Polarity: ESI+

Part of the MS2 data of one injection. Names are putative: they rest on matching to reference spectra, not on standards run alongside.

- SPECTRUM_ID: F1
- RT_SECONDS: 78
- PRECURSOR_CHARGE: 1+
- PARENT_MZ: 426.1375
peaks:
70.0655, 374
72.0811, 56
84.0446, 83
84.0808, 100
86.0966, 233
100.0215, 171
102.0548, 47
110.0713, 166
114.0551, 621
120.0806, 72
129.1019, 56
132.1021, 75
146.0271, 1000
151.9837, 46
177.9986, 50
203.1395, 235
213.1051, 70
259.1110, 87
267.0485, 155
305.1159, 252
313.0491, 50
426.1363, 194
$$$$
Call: Fragment formulas: 305.1159 C12H21N2O5S+, 146.0271 C5H8NO2S+, 114.0551 C5H8NO2+, 70.0655 C4H8N+. Likely formula C15H27N3O7S2 ([M+H]+, ion C15H28N3O7S2+). Class: Carboxylic acids and derivatives.
Ranked candidates for C15H27N3O7S2 [M+H]+: CC(C)CC(NC(=O)C(C)NC(CSSCC(N)C(=O)O)C(=O)O)C(=O)O (in silico) 0.11; CCC(C)C(NC(=O)C(C)NC(CSSCC(N)C(=O)O)C(=O)O)C(=O)O (in silico) 0.03; something else 0.86

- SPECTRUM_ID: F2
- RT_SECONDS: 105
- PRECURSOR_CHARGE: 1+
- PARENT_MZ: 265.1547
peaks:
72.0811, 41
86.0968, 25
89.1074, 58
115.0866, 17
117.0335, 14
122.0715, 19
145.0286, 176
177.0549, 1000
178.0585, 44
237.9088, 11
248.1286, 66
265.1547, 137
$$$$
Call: Losses: H3N (ammonia) to 248.1286. Characteristic ions: 177.0549 feruloyl acylium. C14H20N2O3, seen as [M+H]+. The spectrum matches Feruloylputrescine, O=C(C=Cc1ccc(O)c(OC)c1)NCCCCN (MSI level 2).

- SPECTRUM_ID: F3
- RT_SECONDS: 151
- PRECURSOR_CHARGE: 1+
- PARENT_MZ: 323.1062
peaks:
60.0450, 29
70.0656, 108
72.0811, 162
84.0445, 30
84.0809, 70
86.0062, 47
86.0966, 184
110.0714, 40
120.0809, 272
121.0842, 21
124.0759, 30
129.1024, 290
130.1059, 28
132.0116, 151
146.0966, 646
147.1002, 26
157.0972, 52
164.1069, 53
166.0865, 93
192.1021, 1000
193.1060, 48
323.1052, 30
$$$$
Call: C15H19N2O4S+ fits the precursor and fragments; [M+H]+ of C15H18N2O4S. Structure not assigned.

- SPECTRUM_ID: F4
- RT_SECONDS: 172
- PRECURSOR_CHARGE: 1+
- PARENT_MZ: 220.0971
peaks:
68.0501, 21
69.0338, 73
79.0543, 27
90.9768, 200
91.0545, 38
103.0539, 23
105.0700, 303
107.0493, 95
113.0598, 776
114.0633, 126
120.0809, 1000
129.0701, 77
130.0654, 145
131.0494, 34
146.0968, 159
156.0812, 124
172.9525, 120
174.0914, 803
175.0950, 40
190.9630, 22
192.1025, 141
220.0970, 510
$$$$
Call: The ion is C12H14NO3+.

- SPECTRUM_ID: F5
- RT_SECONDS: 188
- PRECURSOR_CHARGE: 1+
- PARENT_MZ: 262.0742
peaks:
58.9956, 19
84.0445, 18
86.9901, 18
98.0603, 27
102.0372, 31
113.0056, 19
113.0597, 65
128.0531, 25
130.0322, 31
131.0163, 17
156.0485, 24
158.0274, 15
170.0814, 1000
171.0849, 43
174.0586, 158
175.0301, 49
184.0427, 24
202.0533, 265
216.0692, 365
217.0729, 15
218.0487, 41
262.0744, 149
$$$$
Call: The ion is C10H16NO5S+.
Ranked candidates for C10H17NO6S [M+H-H2O]+: O=C(O)CCCC(NC(CCS)C(=O)O)C(=O)O 0.06; CSCCC(NC(CCC(=O)O)C(=O)O)C(=O)O 0.04; something else 0.90

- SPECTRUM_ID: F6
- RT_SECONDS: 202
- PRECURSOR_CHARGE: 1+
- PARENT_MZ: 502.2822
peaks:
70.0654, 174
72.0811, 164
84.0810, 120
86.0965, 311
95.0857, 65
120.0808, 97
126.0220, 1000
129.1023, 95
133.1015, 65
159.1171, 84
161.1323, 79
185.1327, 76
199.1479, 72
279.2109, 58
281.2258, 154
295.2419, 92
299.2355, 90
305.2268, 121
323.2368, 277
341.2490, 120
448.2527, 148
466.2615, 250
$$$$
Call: Likely formula C25H43NO7S ([M+H]+, ion C25H44NO7S+).
Ranked candidates for C25H43NO7S [M+H]+: CC(CC(=O)NCCS(=O)(=O)O)C1CCC2C3C(O)C(O)C4CC(O)CCC4(C)C3CCC12C (in silico) 0.13; CC(CC(=O)NCCS(=O)(=O)O)C1CCC2C3C(O)CC4CC(O)CCC4(C)C3CC(O)C12C 0.06; CC12CCC(O)CC1CC(O)C1C2CCC2(C)C(C(CO)CC(=O)NCCS(=O)(=O)O)CCC12 (in silico) 0.03; something else 0.78

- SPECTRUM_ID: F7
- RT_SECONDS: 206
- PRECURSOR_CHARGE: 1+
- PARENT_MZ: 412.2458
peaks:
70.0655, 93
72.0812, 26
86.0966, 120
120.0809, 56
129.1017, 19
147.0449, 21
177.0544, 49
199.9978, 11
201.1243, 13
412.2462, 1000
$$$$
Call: The ion is C23H35NNaO4+. This ion alone may not settle the call.

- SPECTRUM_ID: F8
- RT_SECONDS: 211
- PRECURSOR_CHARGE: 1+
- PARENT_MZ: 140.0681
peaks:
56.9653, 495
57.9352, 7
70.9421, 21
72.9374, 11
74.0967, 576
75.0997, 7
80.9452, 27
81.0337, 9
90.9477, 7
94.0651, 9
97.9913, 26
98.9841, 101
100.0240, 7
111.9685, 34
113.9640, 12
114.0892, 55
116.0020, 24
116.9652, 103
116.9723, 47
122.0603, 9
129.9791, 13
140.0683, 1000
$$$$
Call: Unassigned.

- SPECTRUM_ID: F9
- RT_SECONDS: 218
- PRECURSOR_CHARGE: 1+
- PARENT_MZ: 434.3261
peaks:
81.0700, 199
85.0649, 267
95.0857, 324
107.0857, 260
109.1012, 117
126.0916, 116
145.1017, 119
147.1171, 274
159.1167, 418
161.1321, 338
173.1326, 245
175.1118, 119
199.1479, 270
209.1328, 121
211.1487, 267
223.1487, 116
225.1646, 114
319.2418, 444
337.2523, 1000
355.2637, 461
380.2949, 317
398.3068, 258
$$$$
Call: Assigned ions: 355.2637 C24H35O2+, 337.2523 C24H33O+. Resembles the [M+H-H2O]+ spectrum of Thr-bMCA (CC(O)C(NC(=O)CCC(C)C1CCC2C3C(O)C(O)C4CC(O)CCC4(C)C3CCC12C)C(=O)O, m/z 492.3320); the precursor differs by -C2H2O2. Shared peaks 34, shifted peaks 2. Ion formula C26H44NO4+. Treat the relationship as a lead only.

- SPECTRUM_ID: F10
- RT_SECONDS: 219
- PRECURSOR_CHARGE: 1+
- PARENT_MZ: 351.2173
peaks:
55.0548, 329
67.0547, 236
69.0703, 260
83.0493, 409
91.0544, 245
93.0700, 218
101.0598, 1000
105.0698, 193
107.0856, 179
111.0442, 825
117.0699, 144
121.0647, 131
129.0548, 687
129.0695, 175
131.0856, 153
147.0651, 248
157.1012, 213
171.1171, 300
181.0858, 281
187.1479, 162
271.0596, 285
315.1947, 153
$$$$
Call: Main product ions: 171.1171 C13H15+, 129.0548 C6H9O3+, 111.0442 C6H7O2+, 101.0598 C5H9O2+, 83.0493 C5H7O+, 55.0548 C4H7+. C20H30O5, [M+H]+, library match (level 2). SMILES CCC=CCC(O)C=CC1C(O)CC2OC(=CCCCC(=O)O)CC21

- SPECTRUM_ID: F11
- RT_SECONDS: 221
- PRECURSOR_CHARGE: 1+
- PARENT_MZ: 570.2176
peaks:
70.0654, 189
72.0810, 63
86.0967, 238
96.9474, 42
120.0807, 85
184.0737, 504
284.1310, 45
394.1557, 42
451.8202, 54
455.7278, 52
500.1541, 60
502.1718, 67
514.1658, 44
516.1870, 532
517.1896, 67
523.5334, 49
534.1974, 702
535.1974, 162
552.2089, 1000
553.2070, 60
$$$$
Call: Main product ions: 552.2089 C26H34NO12+, 534.1974 C26H32NO11+, 516.1870 C26H30NO10+, 120.0807 C8H10N+, 86.0967 C5H12N+, 70.0654 C4H8N+. Ion C26H36NO13+; neutral C26H35NO13, RDBE 10; structure open.

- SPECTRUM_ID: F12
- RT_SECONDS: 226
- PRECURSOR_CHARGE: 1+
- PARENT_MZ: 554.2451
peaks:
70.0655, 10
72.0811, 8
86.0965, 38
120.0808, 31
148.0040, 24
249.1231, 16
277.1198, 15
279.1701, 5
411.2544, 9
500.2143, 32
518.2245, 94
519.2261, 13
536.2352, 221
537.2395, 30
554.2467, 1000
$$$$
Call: Main product ions: 120.0808 C8H10N+, 86.0965 C5H12N+, 70.0655 C4H8N+. Best formula C27H33FN7O3P as [M+H]+; not identified further.

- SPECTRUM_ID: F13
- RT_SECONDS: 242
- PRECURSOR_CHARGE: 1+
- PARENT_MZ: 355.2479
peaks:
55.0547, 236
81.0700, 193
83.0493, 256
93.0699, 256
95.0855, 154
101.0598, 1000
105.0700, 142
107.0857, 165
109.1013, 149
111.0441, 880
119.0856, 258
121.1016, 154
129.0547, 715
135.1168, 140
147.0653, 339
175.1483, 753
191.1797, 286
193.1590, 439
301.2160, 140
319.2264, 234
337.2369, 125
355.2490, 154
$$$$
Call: The ion is C20H35O5+.
Ranked candidates for C20H34O5 [M+H]+: CCCCCCC=CC1C(O)CC(O)C1CC(=O)CCCCC(=O)O 0.10; CCCCCC(O)C=CC1CCC(O)C1CC(=O)CCCCC(=O)O (in silico) 0.09; 6-beta-Prostaglandin I1, CCCCCC(O)C=CC1C(O)CC2OC(CCCCC(=O)O)CC21 0.08; something else 0.73

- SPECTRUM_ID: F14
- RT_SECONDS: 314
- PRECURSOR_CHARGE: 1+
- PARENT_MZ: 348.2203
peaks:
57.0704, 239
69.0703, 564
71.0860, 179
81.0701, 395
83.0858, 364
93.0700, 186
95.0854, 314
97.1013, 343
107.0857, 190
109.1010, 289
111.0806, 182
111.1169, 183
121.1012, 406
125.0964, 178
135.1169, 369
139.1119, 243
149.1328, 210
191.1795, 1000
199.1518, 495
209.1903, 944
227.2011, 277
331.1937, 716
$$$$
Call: The ion is C17H34NO4S+.

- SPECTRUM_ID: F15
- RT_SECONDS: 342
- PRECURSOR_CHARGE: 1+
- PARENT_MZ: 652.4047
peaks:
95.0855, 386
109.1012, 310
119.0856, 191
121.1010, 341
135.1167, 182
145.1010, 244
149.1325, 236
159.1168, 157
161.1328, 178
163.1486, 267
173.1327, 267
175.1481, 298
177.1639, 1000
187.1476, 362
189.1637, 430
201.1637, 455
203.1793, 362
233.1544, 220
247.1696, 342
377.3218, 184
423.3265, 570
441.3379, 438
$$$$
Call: Fragment formulas: 423.3265 C29H43O2+, 201.1637 C15H21+, 177.1639 C13H21+. Likely formula C35H54O10 ([M+NH4]+, ion C35H58NO10+).

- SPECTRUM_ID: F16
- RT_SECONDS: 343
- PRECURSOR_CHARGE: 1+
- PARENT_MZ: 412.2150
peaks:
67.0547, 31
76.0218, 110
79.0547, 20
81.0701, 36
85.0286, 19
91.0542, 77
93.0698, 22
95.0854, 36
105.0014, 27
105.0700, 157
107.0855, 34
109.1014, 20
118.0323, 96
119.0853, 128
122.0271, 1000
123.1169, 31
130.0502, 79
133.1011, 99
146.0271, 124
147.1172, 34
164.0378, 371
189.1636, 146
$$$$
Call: Fragment formulas: 164.0378 C5H10NO3S+, 122.0271 C3H8NO2S+. Likely formula C21H33NO5S ([M+H]+, ion C21H34NO5S+).
Ranked candidates for C21H33NO5S [M+H]+: CCCCCCCC=CC=CC=CC(CC(=O)O)SCC(NC(C)=O)C(=O)O (in silico) 0.14; CCCCCC=CC=CC=CC(CCCC(=O)O)SCC(NC(C)=O)C(=O)O (in silico) 0.03; something else 0.83

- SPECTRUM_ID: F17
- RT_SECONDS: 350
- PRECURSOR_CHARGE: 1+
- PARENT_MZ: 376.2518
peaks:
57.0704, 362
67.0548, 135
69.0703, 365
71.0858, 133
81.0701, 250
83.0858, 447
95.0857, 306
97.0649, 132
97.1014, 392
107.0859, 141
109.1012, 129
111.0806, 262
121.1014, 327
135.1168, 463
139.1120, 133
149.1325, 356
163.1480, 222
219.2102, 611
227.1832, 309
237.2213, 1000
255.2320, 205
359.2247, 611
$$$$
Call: Main product ions: 237.2213 C16H29O+, 219.2102 C16H27+. The ion is C19H38NO4S+.

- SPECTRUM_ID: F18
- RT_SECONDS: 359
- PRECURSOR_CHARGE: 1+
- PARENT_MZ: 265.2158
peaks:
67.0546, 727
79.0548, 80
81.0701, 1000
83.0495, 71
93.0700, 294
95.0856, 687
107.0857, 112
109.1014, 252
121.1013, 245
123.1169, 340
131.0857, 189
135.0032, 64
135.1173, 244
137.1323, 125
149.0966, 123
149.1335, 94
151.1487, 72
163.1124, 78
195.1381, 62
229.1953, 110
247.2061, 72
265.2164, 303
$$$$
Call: The ion is C17H29O2+. Class: Fatty Acyls.

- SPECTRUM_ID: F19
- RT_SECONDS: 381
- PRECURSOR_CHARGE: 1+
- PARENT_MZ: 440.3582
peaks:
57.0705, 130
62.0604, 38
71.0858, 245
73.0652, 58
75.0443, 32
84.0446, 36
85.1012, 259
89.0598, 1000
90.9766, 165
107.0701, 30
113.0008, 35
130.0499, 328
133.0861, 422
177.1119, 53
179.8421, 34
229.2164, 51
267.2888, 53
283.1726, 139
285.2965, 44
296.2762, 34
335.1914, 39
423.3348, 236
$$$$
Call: The ion is C22H50NO7+.

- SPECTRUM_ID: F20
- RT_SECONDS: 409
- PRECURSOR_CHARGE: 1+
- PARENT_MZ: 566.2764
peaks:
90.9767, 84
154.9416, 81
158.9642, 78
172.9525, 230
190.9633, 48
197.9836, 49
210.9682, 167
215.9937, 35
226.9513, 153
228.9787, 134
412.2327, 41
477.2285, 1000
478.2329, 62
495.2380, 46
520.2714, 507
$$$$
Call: Unknown.
